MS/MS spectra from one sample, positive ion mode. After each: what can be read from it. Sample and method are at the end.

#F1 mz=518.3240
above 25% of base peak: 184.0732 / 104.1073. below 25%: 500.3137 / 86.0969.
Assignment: Level 3: LPC 18:3 | C26H48NO7P | [M+H]+. It comes off at 1107 s.
Peak formulas, by exact mass: 86.0969 C5H12N+; 104.1073 C5H14NO+; 184.0732 C5H15NO4P+; 500.3137 C26H47NO6P+

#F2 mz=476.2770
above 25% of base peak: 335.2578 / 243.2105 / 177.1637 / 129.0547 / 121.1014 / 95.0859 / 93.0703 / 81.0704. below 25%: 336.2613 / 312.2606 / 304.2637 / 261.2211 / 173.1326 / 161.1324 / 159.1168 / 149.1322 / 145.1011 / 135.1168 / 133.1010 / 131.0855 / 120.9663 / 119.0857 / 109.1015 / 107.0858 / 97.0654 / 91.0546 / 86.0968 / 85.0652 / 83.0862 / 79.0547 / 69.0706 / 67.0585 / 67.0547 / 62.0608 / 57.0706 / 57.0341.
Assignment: lysophosphatidylethanolamine; LPE 18:3; C23H42NO7P; [M+H]+. It comes off at 1108 s.
Peak formulas, by exact mass: 57.0341 C3H5O+; 57.0706 C4H9+; 62.0608 C2H8NO+; 67.0547 C5H7+; 69.0706 C5H9+; 79.0547 C6H7+; 81.0704 C6H9+; 83.0862 C6H11+; 85.0652 C5H9O+; 91.0546 C7H7+; 93.0703 C7H9+; 95.0859 C7H11+; 97.0654 C6H9O+; 107.0858 C8H11+; 109.1015 C8H13+; 119.0857 C9H11+; 121.1014 C9H13+; 129.0547 C6H9O3+; 131.0855 C10H11+; 133.1010 C10H13+; 135.1168 C10H15+; 145.1011 C11H13+; 149.1322 C11H17+; 159.1168 C12H15+; 161.1324 C12H17+; 173.1326 C13H17+; 177.1637 C13H21+; 243.2105 C18H27+; 261.2211 C18H29O+; 304.2637 C20H34NO+

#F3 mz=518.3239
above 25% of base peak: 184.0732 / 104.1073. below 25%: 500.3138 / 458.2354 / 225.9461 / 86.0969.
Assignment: Lipid: LPC 18:3 (C26H48NO7P, [M+H]+). It comes off at 1112 s.
Peak formulas, by exact mass: 86.0969 C5H12N+; 104.1073 C5H14NO+; 184.0732 C5H15NO4P+; 500.3138 C26H47NO6P+

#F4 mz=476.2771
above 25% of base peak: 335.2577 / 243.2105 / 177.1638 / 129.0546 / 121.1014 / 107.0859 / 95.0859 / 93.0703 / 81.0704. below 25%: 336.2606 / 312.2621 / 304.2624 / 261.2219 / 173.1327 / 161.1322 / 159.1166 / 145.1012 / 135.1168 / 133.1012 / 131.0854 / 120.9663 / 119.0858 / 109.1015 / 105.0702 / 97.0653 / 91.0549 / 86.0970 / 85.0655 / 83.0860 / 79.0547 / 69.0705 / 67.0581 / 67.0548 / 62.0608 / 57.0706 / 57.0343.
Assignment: [M+H]+ of LPE 18:3, C23H42NO7P (rule-based lipid annotation). Double-bond position and branching are not determined. It comes off at 1113 s.
Peak formulas, by exact mass: 57.0343 C3H5O+; 57.0706 C4H9+; 62.0608 C2H8NO+; 67.0548 C5H7+; 69.0705 C5H9+; 79.0547 C6H7+; 81.0704 C6H9+; 83.0860 C6H11+; 85.0655 C5H9O+; 91.0549 C7H7+; 93.0703 C7H9+; 95.0859 C7H11+; 97.0653 C6H9O+; 105.0702 C8H9+; 107.0859 C8H11+; 109.1015 C8H13+; 119.0858 C9H11+; 121.1014 C9H13+; 129.0546 C6H9O3+; 131.0854 C10H11+; 133.1012 C10H13+; 135.1168 C10H15+; 145.1012 C11H13+; 159.1166 C12H15+; 161.1322 C12H17+; 173.1327 C13H17+; 177.1638 C13H21+; 243.2105 C18H27+; 261.2219 C18H29O+

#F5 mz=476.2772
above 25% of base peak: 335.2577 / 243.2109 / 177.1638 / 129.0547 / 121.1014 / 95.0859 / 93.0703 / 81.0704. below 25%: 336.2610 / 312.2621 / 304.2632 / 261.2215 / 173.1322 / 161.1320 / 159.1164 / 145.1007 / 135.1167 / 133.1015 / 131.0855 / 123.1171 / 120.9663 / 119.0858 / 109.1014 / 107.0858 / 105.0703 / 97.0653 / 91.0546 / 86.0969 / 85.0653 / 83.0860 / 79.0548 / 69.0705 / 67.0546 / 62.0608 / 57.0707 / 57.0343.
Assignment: lysophosphatidylethanolamine; LPE 18:3; C23H42NO7P; [M+H]+. The chain is known only by its carbons and double bonds. It comes off at 1119 s.
Peak formulas, by exact mass: 57.0343 C3H5O+; 57.0707 C4H9+; 62.0608 C2H8NO+; 67.0546 C5H7+; 69.0705 C5H9+; 79.0548 C6H7+; 81.0704 C6H9+; 83.0860 C6H11+; 85.0653 C5H9O+; 91.0546 C7H7+; 93.0703 C7H9+; 95.0859 C7H11+; 97.0653 C6H9O+; 105.0703 C8H9+; 107.0858 C8H11+; 109.1014 C8H13+; 119.0858 C9H11+; 121.1014 C9H13+; 123.1171 C9H15+; 129.0547 C6H9O3+; 131.0855 C10H11+; 133.1015 C10H13+; 135.1167 C10H15+; 145.1007 C11H13+; 159.1164 C12H15+; 161.1320 C12H17+; 173.1322 C13H17+; 177.1638 C13H21+; 243.2109 C18H27+; 261.2215 C18H29O+

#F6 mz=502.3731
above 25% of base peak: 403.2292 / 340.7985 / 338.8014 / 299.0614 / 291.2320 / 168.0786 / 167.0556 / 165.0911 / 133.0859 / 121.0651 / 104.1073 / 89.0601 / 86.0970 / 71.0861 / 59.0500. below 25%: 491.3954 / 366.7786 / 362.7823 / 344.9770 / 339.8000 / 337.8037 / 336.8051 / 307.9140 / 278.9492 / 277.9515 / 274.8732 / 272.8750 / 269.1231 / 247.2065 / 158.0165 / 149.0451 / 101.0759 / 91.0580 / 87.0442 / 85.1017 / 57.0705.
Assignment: Composition C27H52NO7+; not identified further. It comes off at 1120 s.
Peak formulas, by exact mass: 57.0705 C4H9+; 59.0500 C3H7O+; 71.0861 C5H11+; 85.1017 C6H13+; 87.0442 C4H7O2+; 121.0651 C8H9O+; 149.0451 C5H9O5+; 165.0911 C10H13O2+; 167.0556 C5H11O6+; 168.0786 C9H12O3+•; 247.2065 C17H27O+

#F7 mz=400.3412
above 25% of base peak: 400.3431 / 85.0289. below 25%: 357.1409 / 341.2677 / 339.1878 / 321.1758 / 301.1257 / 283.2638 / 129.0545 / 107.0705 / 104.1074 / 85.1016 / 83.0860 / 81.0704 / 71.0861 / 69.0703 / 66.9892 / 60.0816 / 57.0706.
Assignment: Fragments are those of a acylcarnitine. Mass fits CAR 16:0, C23H45NO4, as [M+H]+. It comes off at 1123 s.
Peak formulas, by exact mass: 57.0706 C4H9+; 60.0816 C3H10N+; 69.0703 C5H9+; 71.0861 C5H11+; 81.0704 C6H9+; 83.0860 C6H11+; 85.0289 C4H5O2+; 85.1016 C6H13+; 104.1074 C5H14NO+; 107.0705 C4H11O3+; 129.0545 C6H9O3+; 283.2638 C18H35O2+; 400.3431 C23H46NO4+ precursor

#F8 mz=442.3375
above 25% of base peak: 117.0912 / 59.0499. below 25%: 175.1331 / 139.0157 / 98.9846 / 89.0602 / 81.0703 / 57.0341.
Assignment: PPG (7), CC(O)COC(C)COC(C)COC(C)COC(C)COC(C)COC(C)CO or a close isomer (C21H44O8, [M+NH4]+). Likely class: Organooxygen compounds. It comes off at 1123 s.
Ranked candidates for C21H44O8 [M+NH4]+: PPG (7), CC(O)COC(C)COC(C)COC(C)COC(C)COC(C)COC(C)CO (0.33); CC(O)COCC(C)OCC(C)OCC(C)OCC(C)OCC(C)OCC(C)O (0.06); none of these (0.61)
Peak formulas, by exact mass: 57.0341 C3H5O+; 59.0499 C3H7O+; 81.0703 C6H9+; 89.0602 C4H9O2+; 117.0912 C6H13O2+; 175.1331 C9H19O3+

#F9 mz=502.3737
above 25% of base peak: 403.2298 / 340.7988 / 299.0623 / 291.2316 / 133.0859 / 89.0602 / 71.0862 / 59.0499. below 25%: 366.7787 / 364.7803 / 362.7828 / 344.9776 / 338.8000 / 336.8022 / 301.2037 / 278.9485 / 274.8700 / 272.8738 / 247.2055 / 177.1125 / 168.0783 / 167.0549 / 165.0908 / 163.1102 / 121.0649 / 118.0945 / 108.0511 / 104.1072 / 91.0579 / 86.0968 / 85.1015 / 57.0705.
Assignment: Composition C27H52NO7+; not identified further. It comes off at 1127 s.
Peak formulas, by exact mass: 57.0705 C4H9+; 59.0499 C3H7O+; 71.0862 C5H11+; 85.1015 C6H13+; 121.0649 C8H9O+; 165.0908 C10H13O2+; 167.0549 C5H11O6+; 168.0783 C9H12O3+•; 247.2055 C17H27O+

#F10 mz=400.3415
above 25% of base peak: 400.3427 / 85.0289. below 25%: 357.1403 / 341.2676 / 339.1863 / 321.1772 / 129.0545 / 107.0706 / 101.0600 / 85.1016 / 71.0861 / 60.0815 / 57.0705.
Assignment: Lipid: CAR 16:0 (C23H45NO4, [M+H]+). Branching and the place of the chain on the backbone are not determined. It comes off at 1129 s.
Peak formulas, by exact mass: 57.0705 C4H9+; 60.0815 C3H10N+; 71.0861 C5H11+; 85.0289 C4H5O2+; 85.1016 C6H13+; 101.0600 C5H9O2+; 107.0706 C4H11O3+; 129.0545 C6H9O3+; 400.3427 C23H46NO4+ precursor

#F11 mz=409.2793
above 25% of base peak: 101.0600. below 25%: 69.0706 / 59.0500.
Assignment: Composition C20H41O8+; not identified further. It comes off at 1129 s.
Ranked candidates for C20H40O8 [M+H]+: CC(=O)OCC(C)OCC(C)OCC(C)OCC(C)OCC(C)OCC(C)O (in silico) (0.11); CC(=O)OC(C)COC(C)COC(C)COC(C)COC(C)COC(C)CO (in silico) (0.08); none of these (0.81)
Peak formulas, by exact mass: 59.0500 C3H7O+; 69.0706 C5H9+; 101.0600 C5H9O2+

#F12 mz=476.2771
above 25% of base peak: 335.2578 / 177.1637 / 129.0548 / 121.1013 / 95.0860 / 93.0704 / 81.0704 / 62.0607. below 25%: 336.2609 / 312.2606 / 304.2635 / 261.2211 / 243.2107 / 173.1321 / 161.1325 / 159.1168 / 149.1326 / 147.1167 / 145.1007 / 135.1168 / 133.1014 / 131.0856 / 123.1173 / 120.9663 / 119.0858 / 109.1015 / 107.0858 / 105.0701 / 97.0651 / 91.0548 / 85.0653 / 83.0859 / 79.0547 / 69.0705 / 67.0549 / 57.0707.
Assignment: [M+H]+ of LPE 18:3, C23H42NO7P (rule-based lipid annotation). It comes off at 1130 s.
Peak formulas, by exact mass: 57.0707 C4H9+; 62.0607 C2H8NO+; 67.0549 C5H7+; 69.0705 C5H9+; 79.0547 C6H7+; 81.0704 C6H9+; 83.0859 C6H11+; 85.0653 C5H9O+; 91.0548 C7H7+; 93.0704 C7H9+; 95.0860 C7H11+; 97.0651 C6H9O+; 105.0701 C8H9+; 107.0858 C8H11+; 109.1015 C8H13+; 119.0858 C9H11+; 121.1013 C9H13+; 123.1173 C9H15+; 129.0548 C6H9O3+; 131.0856 C10H11+; 133.1014 C10H13+; 135.1168 C10H15+; 145.1007 C11H13+; 147.1167 C11H15+; 149.1326 C11H17+; 159.1168 C12H15+; 161.1325 C12H17+; 173.1321 C13H17+; 177.1637 C13H21+; 243.2107 C18H27+; 261.2211 C18H29O+; 304.2635 C20H34NO+

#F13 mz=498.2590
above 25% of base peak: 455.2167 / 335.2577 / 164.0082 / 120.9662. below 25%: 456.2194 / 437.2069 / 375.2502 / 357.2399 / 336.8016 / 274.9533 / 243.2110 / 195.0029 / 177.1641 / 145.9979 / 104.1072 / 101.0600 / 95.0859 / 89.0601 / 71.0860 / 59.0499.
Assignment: Lipid LPE 18:3 (C23H42NO7P, [M+Na]+); chains and positions are not fixed. It comes off at 1133 s.
Peak formulas, by exact mass: 59.0499 C3H7O+; 71.0860 C5H11+; 89.0601 C4H9O2+; 95.0859 C7H11+; 101.0600 C5H9O2+; 104.1072 C5H14NO+; 145.9979 C2H6NNaO3P+; 164.0082 C2H8NNaO4P+; 177.1641 C13H21+; 195.0029 C3H9NaO6P+; 243.2110 C18H27+; 335.2577 C19H36NaO3+; 357.2399 C21H34NaO3+; 437.2069 C21H35NaO6P+; 455.2167 C21H37NaO7P+

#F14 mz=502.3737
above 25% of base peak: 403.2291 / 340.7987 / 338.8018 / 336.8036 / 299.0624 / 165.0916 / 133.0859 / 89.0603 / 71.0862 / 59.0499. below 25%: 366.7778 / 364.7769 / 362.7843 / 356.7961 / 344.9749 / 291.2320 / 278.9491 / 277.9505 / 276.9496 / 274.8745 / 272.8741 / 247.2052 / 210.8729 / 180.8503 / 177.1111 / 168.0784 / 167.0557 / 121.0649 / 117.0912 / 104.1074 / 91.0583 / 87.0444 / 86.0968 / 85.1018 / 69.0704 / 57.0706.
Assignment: Likely formula C27H48O7 ([M+NH4]+, ion C27H52NO7+). It comes off at 1133 s.
Ranked candidates for C27H48O7 [M+NH4]+: CCCCCCCCCc1ccc(OCCOCCOCCOCCOCCOCCO)cc1 (0.43); CCCCCCC(C)(C)c1ccc(OCCOCCOCCOCCOCCOCCO)cc1 (0.05); CCCCCCCCCc1ccccc1OCCOCCOCCOCCOCCOCCO (0.05); none of these (0.47)
Peak formulas, by exact mass: 57.0706 C4H9+; 59.0499 C3H7O+; 69.0704 C5H9+; 71.0862 C5H11+; 85.1018 C6H13+; 87.0444 C4H7O2+; 117.0912 C6H13O2+; 121.0649 C8H9O+; 165.0916 C10H13O2+; 167.0557 C5H11O6+; 168.0784 C9H12O3+•

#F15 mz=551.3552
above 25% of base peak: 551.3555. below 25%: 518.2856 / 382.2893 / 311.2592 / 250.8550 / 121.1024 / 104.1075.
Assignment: Likely formula C29H52O8 ([M+Na]+, ion C29H52NaO8+). Likely class: Phenol ethers. This ion alone may not settle the call. It comes off at 1134 s.
Peak formulas, by exact mass: 121.1024 C9H13+; 311.2592 C19H35O3+; 551.3555 C29H52NaO8+ precursor

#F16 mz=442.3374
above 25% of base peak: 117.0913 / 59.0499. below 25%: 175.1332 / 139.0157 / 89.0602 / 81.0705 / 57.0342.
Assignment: PPG (7), CC(O)COC(C)COC(C)COC(C)COC(C)COC(C)COC(C)CO or a close isomer (C21H44O8, [M+NH4]+). Likely class: Organooxygen compounds. It comes off at 1134 s.
Ranked candidates for C21H44O8 [M+NH4]+: PPG (7), CC(O)COC(C)COC(C)COC(C)COC(C)COC(C)COC(C)CO (0.34); CC(O)COCC(C)OCC(C)OCC(C)OCC(C)OCC(C)OCC(C)O (0.06); none of these (0.60)
Peak formulas, by exact mass: 57.0342 C3H5O+; 59.0499 C3H7O+; 81.0705 C6H9+; 89.0602 C4H9O2+; 117.0913 C6H13O2+; 175.1332 C9H19O3+

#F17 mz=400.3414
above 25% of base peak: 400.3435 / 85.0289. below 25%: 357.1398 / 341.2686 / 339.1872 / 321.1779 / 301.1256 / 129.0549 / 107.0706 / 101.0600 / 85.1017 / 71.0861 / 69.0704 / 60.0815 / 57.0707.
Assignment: Lipid: CAR 16:0 (C23H45NO4, [M+H]+). It comes off at 1134 s.
Peak formulas, by exact mass: 57.0707 C4H9+; 60.0815 C3H10N+; 69.0704 C5H9+; 71.0861 C5H11+; 85.0289 C4H5O2+; 85.1017 C6H13+; 101.0600 C5H9O2+; 107.0706 C4H11O3+; 129.0549 C6H9O3+; 341.2686 C20H37O4+; 400.3435 C23H46NO4+ precursor

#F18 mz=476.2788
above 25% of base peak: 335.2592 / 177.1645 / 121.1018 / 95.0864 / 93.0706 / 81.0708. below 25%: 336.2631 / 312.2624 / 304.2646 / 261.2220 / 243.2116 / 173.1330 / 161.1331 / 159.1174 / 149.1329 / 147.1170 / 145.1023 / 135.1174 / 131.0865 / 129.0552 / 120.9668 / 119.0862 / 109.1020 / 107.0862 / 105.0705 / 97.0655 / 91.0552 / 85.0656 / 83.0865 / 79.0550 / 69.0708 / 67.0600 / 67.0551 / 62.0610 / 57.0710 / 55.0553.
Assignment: [M+H]+ of LPE 18:3, C23H42NO7P (rule-based lipid annotation). The chain is known only by its carbons and double bonds. It comes off at 1136 s.
Peak formulas, by exact mass: 55.0553 C4H7+; 57.0710 C4H9+; 62.0610 C2H8NO+; 67.0551 C5H7+; 69.0708 C5H9+; 79.0550 C6H7+; 81.0708 C6H9+; 83.0865 C6H11+; 85.0656 C5H9O+; 91.0552 C7H7+; 93.0706 C7H9+; 95.0864 C7H11+; 97.0655 C6H9O+; 105.0705 C8H9+; 107.0862 C8H11+; 109.1020 C8H13+; 119.0862 C9H11+; 121.1018 C9H13+; 129.0552 C6H9O3+; 131.0865 C10H11+; 135.1174 C10H15+; 145.1023 C11H13+; 147.1170 C11H15+; 149.1329 C11H17+; 159.1174 C12H15+; 161.1331 C12H17+; 173.1330 C13H17+; 177.1645 C13H21+; 243.2116 C18H27+; 261.2220 C18H29O+; 304.2646 C20H34NO+; 335.2592 C21H35O3+

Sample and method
Species: Bathymodiolus brooksi
Instrument: Q Exactive
Preparation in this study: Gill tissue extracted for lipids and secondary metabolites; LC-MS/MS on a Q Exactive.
Material: gill tissue
Dataset: Bathymodiolus comp
